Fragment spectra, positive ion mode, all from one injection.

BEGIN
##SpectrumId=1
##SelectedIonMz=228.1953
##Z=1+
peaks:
81.0701;905 [C6H9+ (C7H17NO2 lost)] 95.0859;1000 [C7H11+ (C6H15NO2 lost)] 190.1311;551 201.9273;611
END
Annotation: The ion is C13H26NO2+. (p = 1.00). Elutes at 207 s. Collision energy 50.

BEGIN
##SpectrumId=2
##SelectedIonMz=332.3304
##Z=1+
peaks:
58.0651;404 [C3H8N+] 91.0541;1000 [C7H7+] 240.2683;239 [C16H34N+ (C7H8 lost)] 332.3309;726 [C23H42N+ precursor]
END
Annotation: Benzyl-dimethyl-tetradecylammonium, CCCCCCCCCCCCCC[N+](C)(C)Cc1ccccc1 or a close isomer (C23H42N, [M]+). Class: Benzene and substituted derivatives. (p = 0.96). Elutes at 208 s. Collision energy 50.
Structure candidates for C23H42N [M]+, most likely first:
  Benzyl-dimethyl-tetradecylammonium, CCCCCCCCCCCCCC[N+](C)(C)Cc1ccccc1 (0.96)
  other (0.04)

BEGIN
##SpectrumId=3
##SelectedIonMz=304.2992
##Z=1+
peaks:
58.0650;351 [C3H8N+] 79.8726;21 91.0541;1000 [C7H7+] 212.2370;204 [C14H30N+ (C7H8 lost)] 304.2995;517 [C21H38N+ precursor]
END
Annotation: Benzododecinium, CCCCCCCCCCCC[N+](C)(C)Cc1ccccc1 or a close isomer (C21H38N, [M]+). Class: Benzene and substituted derivatives. (p = 0.97). Elutes at 209 s. Collision energy 50.
Structure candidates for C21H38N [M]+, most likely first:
  Benzododecinium, CCCCCCCCCCCC[N+](C)(C)Cc1ccccc1 (0.97)
  other (0.03)

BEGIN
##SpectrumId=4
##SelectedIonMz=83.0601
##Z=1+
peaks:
42.0338;1000 [C2H4N+ (C2H3N lost)] 49.0509;20 56.0496;23 83.0603;253 [C4H7N2+ precursor]
END
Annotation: The ion is C4H7N2+. (p = 0.91). Elutes at 209 s. Collision energy 50.

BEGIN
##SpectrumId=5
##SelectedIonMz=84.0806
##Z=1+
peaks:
42.0338;1000 [C2H4N+ (C3H6 lost)] 54.0482;124 74.0913;154
END
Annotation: The ion is C5H10N+. Possibly formed in the source. (p = 1.00). Elutes at 210 s. Collision energy 50.

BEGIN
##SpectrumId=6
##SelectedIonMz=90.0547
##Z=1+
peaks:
44.0494;1000 [C2H6N+ (CH2O2 lost)] 57.8964;136 72.0806;352
END
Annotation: The ion is C3H8NO2+. (p = 1.00). Elutes at 210 s. Collision energy 50.
Structure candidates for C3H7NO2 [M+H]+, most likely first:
  Alanine, CC(N)C(=O)O (0.09)
  Sarcosine, CNCC(=O)O (0.03)
  other (0.88)

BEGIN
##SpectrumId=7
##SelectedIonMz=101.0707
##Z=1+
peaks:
59.0603;1000 [C2H7N2+ (C2H2O lost)] 60.0450;103 [C2H6NO+ (C2H3N lost)] 96.9416;99 101.0711;126 [C4H9N2O+ precursor]
END
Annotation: The ion is C4H9N2O+. (p = 0.99). Elutes at 210 s. Collision energy 50.

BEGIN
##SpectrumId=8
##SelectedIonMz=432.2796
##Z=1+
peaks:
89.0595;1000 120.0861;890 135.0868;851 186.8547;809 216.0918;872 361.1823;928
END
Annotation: No annotation. Elutes at 210 s. Collision energy 50.

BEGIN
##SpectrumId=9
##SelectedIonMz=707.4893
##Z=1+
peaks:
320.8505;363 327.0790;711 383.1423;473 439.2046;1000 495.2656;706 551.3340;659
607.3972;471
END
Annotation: Not annotated. Elutes at 211 s. Collision energy 50.

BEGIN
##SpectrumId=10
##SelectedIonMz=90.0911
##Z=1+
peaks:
44.0494;1000 [C2H6N+ (C2H6O lost)] 44.0516;130 51.9998;123 72.0809;387 [C4H10N+ (H2O lost)] 90.0916;459 [C4H12NO+ precursor]
END
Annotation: The ion is C4H12NO+. (p = 0.99). Elutes at 212 s. Collision energy 50.
Structure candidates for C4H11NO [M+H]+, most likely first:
  Dimethylethanolamine, CN(C)CCO (0.10)
  2-(ethylamino)ethanol, CCNCCO (0.03)
  other (0.87)

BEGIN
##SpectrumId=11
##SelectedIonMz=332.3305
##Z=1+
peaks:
58.0651;427 [C3H8N+] 91.0541;993 [C7H7+] 240.2685;320 [C16H34N+ (C7H8 lost)] 332.3308;1000 [C23H42N+ precursor]
END
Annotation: Benzyl-dimethyl-tetradecylammonium, CCCCCCCCCCCCCC[N+](C)(C)Cc1ccccc1 or a close isomer (C23H42N, [M]+). Class: Benzene and substituted derivatives. (p = 0.97). Elutes at 213 s. Collision energy 50.
Structure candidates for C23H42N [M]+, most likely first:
  Benzyl-dimethyl-tetradecylammonium, CCCCCCCCCCCCCC[N+](C)(C)Cc1ccccc1 (0.97)
  other (0.03)

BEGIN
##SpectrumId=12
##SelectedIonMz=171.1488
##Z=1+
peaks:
46.0650;988 [C2H8N+ (C7H11NO lost)] 55.0541;282 [C4H7+ (C5H12N2O lost)] 57.0700;196 [C4H9+ (C5H10N2O lost)] 72.0444;1000 [C3H6NO+ (C6H13N lost)] 89.0710;575 [C3H9N2O+ (C6H10 lost)] 171.1489;381 [C9H19N2O+ precursor]
END
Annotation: [M+H]+ of C9H18N2O: 3-Cyclohexyl-1,1-dimethylurea, CN(C)C(=O)NC1CCCCC1. Class: Organic carbonic acids and derivatives. (p = 0.91). Elutes at 213 s. Collision energy 50.
Structure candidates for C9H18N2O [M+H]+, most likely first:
  3-Cyclohexyl-1,1-dimethylurea, CN(C)C(=O)NC1CCCCC1 (0.91)
  other (0.09)

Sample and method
MS platform: Thermo Orbitrap Exploris 240
Run type: blank
Dataset: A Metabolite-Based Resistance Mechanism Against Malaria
